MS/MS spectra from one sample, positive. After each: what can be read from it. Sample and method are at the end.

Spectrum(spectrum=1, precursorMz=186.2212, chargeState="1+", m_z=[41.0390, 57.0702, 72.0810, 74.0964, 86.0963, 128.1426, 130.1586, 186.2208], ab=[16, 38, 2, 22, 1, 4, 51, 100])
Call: Neutral formula C12H27N ([M+H]+); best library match Tributylamine, SMILES CCCCN(CCCC)CCCC. No standard was run, so an isomer is possible. Retention 916 s.

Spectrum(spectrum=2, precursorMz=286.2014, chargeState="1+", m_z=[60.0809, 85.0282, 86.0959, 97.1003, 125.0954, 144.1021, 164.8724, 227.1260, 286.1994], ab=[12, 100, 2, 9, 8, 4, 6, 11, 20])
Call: Ion formula C15H28NO4+; adduct and structure open. (p = 1.00). Retention 925 s.

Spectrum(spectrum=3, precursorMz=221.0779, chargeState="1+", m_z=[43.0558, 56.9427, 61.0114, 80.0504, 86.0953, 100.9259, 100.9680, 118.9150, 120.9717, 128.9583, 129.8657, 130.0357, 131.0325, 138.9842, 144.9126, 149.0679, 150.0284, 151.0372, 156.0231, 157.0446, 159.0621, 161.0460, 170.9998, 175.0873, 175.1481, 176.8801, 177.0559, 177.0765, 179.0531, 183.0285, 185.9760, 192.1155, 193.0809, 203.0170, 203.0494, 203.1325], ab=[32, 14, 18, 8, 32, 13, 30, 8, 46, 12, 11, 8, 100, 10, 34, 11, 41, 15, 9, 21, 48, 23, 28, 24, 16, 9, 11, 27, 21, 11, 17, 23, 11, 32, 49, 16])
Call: No annotation. Retention 925 s.

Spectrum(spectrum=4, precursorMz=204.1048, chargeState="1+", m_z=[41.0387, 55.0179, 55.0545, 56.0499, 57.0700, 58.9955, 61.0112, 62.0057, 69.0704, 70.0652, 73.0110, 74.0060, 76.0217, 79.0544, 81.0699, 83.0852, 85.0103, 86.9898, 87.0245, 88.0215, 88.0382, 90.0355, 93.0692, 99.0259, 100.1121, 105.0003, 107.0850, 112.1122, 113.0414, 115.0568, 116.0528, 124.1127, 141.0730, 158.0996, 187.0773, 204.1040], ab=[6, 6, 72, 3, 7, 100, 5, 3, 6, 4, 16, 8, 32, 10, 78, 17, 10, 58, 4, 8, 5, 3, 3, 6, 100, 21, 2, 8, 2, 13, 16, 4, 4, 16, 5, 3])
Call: Likely formula C9H17NO2S ([M+H]+, ion C9H18NO2S+). (p = 0.97). Retention 928 s.
Ranked candidates for C9H17NO2S [M+H]+: 0.27 2-pentyl-1,3-thiazolidine-4-carboxylic acid, CCCCCC1NC(C(=O)O)CS1 | 0.12 2-pentan-2-yl-1,3-thiazolidine-4-carboxylic acid, CCCC(C)C1NC(C(=O)O)CS1 | 0.04 CC(C)CCC1NC(C(=O)O)CS1 (in silico) | 0.03 CCC(C)CC1NC(C(=O)O)CS1 (in silico) | 0.54 something else

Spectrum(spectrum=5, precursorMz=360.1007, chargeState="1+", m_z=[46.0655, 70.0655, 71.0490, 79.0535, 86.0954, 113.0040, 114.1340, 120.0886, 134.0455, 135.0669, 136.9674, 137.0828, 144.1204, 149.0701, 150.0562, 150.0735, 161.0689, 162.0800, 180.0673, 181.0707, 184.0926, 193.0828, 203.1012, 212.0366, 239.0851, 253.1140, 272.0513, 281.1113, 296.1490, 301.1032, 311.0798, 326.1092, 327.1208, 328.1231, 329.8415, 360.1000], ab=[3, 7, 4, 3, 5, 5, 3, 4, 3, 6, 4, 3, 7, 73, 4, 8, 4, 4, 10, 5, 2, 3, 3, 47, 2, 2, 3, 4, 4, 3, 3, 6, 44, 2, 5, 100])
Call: [M+H]+ of C17H17N3O4S. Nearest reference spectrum Omeprazole sulfide 5-carboxylic acid, COc1ccc2[nH]c(SCc3ncc(C(=O)O)c(OC)c3C)nc2c1; the fit is partial, so an isomer is as likely. Retention 929 s.

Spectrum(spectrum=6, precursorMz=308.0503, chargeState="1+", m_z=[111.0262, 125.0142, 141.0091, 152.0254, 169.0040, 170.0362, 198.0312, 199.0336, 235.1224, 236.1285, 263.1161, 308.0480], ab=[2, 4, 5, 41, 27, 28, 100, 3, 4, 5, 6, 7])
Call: [M+H]+ of Clopidogrel carboxylic acid (C15H14ClNO2S); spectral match. O=C(O)C(c1ccccc1Cl)N1CCc2sccc2C1 Isomers are not excluded. Retention 948 s.

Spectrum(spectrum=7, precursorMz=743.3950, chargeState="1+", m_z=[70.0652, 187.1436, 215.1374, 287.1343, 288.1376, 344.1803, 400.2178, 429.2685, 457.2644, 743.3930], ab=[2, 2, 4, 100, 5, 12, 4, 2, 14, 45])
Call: Likely formula C32H54N8O12 ([M+H]+, ion C32H55N8O12+). (p = 0.97). Retention 949 s.

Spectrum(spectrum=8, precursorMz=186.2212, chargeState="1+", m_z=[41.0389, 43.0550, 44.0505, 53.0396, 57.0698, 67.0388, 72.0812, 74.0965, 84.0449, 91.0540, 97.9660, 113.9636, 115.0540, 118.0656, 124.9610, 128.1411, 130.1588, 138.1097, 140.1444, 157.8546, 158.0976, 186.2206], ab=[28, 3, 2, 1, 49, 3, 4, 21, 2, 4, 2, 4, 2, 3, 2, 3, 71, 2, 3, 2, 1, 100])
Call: Ion formula C12H28N+; adduct and structure open. Class: Organonitrogen compounds. (p = 1.00). Retention 952 s.

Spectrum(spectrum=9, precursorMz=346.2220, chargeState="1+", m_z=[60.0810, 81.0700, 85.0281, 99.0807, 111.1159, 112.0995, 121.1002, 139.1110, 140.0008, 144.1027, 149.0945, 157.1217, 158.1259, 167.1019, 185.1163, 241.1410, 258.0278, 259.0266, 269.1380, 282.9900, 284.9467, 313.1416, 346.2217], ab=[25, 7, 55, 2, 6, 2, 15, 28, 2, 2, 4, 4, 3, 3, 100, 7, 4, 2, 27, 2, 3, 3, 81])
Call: acylcarnitine; CAR 10:1;O2; C17H31NO6; [M+H]+. Retention 958 s.

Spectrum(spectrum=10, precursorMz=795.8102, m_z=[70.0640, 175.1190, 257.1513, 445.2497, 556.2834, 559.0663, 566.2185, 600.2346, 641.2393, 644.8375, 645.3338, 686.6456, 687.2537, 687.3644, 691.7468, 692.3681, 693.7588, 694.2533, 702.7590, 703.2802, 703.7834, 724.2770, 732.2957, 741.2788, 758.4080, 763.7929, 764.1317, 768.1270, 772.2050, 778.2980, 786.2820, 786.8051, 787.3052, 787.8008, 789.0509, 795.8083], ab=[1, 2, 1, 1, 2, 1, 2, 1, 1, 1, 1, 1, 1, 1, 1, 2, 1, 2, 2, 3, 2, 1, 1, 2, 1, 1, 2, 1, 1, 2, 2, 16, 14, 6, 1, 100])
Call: No annotation. Retention 971 s.

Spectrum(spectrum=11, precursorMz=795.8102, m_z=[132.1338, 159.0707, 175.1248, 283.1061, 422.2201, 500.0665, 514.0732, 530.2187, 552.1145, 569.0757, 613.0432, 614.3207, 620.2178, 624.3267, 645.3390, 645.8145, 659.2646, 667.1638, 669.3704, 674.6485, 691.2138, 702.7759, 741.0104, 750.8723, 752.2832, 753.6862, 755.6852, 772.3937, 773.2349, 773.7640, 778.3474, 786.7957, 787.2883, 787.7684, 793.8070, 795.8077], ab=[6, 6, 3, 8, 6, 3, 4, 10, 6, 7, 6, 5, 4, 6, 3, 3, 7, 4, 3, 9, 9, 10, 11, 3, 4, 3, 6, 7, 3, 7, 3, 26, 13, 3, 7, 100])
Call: No annotation. Retention 973 s.

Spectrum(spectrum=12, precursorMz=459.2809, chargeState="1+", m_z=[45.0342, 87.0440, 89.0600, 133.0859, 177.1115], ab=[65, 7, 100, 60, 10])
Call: Ion formula C20H43O11+; adduct and structure open. Class: Organooxygen compounds. (p = 0.98). Retention 977 s.

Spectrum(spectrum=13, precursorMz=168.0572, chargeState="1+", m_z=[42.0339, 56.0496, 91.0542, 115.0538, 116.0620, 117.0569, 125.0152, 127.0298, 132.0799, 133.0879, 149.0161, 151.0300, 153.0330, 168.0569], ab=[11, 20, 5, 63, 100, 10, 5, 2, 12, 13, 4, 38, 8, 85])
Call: Likely formula C9H10ClN ([M+H]+, ion C9H11ClN+). (p = 0.74). Retention 989 s.

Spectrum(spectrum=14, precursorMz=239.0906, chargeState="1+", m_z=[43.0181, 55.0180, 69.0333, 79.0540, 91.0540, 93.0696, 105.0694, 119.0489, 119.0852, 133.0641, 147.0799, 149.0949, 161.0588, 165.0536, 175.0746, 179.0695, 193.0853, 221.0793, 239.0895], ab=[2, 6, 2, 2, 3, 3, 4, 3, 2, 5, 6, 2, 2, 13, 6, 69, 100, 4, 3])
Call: Likely formula C12H14O5 ([M+H]+, ion C12H15O5+). (p = 0.80). Retention 993 s.
Ranked candidates for C12H14O5 [M+H]+: 0.30 3-carboxy-4-methyl-5-propylene-2-furanpropanoic acid, CC=Cc1oc(CCC(=O)O)c(C(=O)O)c1C | 0.05 3,4-dimethyl-5-carboxyethyl-2-furanacrylic acid, Cc1c(C=CC(=O)O)oc(CCC(=O)O)c1C | 0.65 something else

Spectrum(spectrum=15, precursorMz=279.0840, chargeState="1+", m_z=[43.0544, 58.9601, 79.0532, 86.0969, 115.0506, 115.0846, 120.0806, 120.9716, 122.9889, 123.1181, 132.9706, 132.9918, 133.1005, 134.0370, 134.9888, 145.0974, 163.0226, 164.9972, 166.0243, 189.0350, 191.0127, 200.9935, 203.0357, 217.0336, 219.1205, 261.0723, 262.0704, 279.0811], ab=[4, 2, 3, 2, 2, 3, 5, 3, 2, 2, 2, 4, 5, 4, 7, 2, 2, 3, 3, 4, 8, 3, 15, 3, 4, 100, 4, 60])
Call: Not annotated. Retention 994 s.

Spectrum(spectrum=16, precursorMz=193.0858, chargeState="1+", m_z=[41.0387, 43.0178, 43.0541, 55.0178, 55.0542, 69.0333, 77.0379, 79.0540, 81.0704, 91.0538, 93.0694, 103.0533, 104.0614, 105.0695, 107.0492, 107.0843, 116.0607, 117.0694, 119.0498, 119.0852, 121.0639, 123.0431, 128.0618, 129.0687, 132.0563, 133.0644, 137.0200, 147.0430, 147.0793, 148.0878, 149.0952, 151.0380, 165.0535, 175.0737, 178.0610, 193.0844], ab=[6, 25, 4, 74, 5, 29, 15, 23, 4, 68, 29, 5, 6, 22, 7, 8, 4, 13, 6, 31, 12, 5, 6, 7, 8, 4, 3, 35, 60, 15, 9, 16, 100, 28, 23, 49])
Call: Ion formula C11H13O3+; adduct and structure open. Possibly formed in the source. (p = 0.99). Retention 995 s.

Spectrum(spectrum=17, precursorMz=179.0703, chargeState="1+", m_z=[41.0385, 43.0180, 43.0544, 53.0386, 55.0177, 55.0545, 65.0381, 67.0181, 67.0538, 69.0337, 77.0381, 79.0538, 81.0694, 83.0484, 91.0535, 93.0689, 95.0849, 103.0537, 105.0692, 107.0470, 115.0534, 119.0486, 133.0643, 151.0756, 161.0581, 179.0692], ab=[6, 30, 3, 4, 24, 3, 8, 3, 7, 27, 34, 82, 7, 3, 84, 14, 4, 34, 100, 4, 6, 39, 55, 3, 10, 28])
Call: Ion formula C10H11O3+; adduct and structure open. Possibly formed in the source. (p = 1.00). Retention 996 s.

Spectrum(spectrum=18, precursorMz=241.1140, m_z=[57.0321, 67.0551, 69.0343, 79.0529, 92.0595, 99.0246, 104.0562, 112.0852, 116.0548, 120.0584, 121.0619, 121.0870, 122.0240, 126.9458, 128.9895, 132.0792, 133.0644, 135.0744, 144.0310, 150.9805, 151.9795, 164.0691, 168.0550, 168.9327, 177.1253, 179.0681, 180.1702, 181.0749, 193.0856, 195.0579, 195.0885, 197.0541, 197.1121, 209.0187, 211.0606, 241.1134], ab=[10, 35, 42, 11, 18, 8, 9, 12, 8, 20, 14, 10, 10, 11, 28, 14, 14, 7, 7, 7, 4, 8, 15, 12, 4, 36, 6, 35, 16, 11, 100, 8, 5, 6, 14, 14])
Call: Not annotated. Retention 1000 s.

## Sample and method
Organism or sample type: Homo sapiens
MS platform: 6545 Q-TOF LC/MS
Title: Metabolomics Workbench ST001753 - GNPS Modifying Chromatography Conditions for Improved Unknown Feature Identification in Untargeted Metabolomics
Keywords: GNPS
